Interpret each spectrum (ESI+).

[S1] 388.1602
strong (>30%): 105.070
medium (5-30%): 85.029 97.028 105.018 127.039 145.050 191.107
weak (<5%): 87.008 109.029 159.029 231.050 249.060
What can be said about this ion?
C17H26NO9+; most likely C17H22O9 as [M+NH4]+. No structure assigned. Confidence 0.99. RT = 2.6 min.
Structure candidates for C17H22O9 [M+NH4]+, most likely first: CC(OC1OC(COC(=O)CC(=O)O)C(O)C(O)C1O)c1ccccc1 (in silico), p=19%; O=C(O)CC(=O)OCC1OC(OCCc2ccccc2)C(O)C(O)C1O (in silico), p=3%; something else, p=78%
Peak formulas, by exact mass: 85.029 = C4H5O2+; 87.008 = C3H3O3+; 97.028 = C5H5O2+; 105.018 = C3H5O4+; 105.070 = C8H9+; 127.039 = C6H7O3+; 145.050 = C6H9O4+; 191.107 = C12H15O2+; 231.050 = C9H11O7+

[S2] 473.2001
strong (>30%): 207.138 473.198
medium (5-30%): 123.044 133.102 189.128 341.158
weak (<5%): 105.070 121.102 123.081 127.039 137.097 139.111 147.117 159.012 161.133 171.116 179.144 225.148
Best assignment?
C22H33O11+; most likely C22H32O11 as [M+H]+. No structure assigned. Confidence 0.93. RT = 2.6 min.
Peak formulas, by exact mass: 121.102 = C9H13+; 123.044 = C7H7O2+; 123.081 = C8H11O+; 127.039 = C6H7O3+; 133.102 = C10H13+; 139.111 = C9H15O+; 189.128 = C13H17O+; 207.138 = C13H19O2+; 225.148 = C13H21O3+; 341.158 = C17H25O7+; 473.198 = C22H33O11+ precursor

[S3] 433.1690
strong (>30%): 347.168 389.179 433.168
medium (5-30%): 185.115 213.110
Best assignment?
C17H30NaO11+; most likely C17H30O11 as [M+Na]+. No structure assigned. Confidence 0.97. RT = 2.6 min.
Peak formulas, by exact mass: 185.115 = C8H18NaO3+; 213.110 = C9H18NaO4+; 347.168 = C14H28NaO8+; 389.179 = C16H30NaO9+; 433.168 = C17H30NaO11+ precursor

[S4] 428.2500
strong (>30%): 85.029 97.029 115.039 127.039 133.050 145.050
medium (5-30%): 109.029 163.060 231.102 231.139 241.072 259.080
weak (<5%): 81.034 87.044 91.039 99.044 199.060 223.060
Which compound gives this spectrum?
C18H38NO10+; most likely C18H34O10 as [M+NH4]+. No structure assigned. Class: Fatty Acyls. Confidence 1.00. RT = 2.7 min.
Peak formulas, by exact mass: 85.029 = C4H5O2+; 97.029 = C5H5O2+; 99.044 = C5H7O2+; 109.029 = C6H5O2+; 115.039 = C5H7O3+; 127.039 = C6H7O3+; 133.050 = C5H9O4+; 145.050 = C6H9O4+; 163.060 = C6H11O5+; 231.102 = C14H15O3+; 231.139 = C15H19O2+

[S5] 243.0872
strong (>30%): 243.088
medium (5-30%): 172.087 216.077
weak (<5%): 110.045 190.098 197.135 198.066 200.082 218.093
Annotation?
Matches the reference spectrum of lumichrome. Formula C12H10N4O2, ion [M+H]+, structure Cc1cc2nc3[nH]c(=O)[nH]c(=O)c3nc2cc1C. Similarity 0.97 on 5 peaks. RT = 2.7 min.
Peak formulas, by exact mass: 172.087 = C10H10N3+; 198.066 = C11H8N3O+; 200.082 = C11H10N3O+; 216.077 = C11H10N3O2+; 243.088 = C12H11N4O2+ precursor

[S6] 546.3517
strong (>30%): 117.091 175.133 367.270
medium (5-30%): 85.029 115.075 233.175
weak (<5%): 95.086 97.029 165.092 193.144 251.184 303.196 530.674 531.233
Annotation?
C24H52NO12+; most likely C24H48O12 as [M+NH4]+. No structure assigned. Confidence 0.93. RT = 2.8 min.
Structure candidates for C24H48O12 [M+NH4]+, most likely first: CC(CO)OCC(C)OCC(C)OCC(C)OCC(C)OCC(C)OC1OC(CO)C(O)C(O)C1O (in silico), p=8%; CC(O)COC(C)COC(C)COC(C)COC(C)COC(C)COC1OC(CO)C(O)C(O)C1O (in silico), p=8%; something else, p=84%
Peak formulas, by exact mass: 85.029 = C4H5O2+; 115.075 = C6H11O2+; 117.091 = C6H13O2+; 175.133 = C9H19O3+; 233.175 = C12H25O4+; 251.184 = C12H27O5+; 367.270 = C18H39O7+

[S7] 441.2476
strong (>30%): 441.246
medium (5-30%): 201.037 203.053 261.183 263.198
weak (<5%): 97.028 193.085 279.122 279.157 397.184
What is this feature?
C21H38NaO8+; most likely C21H38O8 as [M+Na]+. No structure assigned. Confidence 0.99. RT = 2.8 min.
Peak formulas, by exact mass: 97.028 = C5H5O2+; 201.037 = C6H10NaO6+; 203.053 = C6H12NaO6+; 261.183 = C15H26NaO2+; 263.198 = C15H28NaO2+; 279.122 = C13H20NaO5+; 279.157 = C14H24NaO4+; 397.184 = C18H30NaO8+; 441.246 = C21H38NaO8+ precursor

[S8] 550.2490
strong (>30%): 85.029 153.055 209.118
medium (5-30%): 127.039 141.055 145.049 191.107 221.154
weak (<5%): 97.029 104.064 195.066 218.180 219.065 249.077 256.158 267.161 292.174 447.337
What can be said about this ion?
C24H40NO13+; most likely C24H36O13 as [M+NH4]+. No structure assigned. Confidence 0.99. RT = 2.9 min.
Peak formulas, by exact mass: 85.029 = C4H5O2+; 97.029 = C5H5O2+; 127.039 = C6H7O3+; 141.055 = C7H9O3+; 145.049 = C6H9O4+; 153.055 = C8H9O3+; 191.107 = C12H15O2+; 209.118 = C12H17O3+; 219.065 = C12H11O4+; 221.154 = C14H21O2+; 267.161 = C15H23O4+

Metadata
Organism: Cucumis melo
Mass spectrometer: Q Exactive
This injection: treatment: Pseudomonas 1606; material: root
Title: bacterized plants
Tags: Bacterized plants
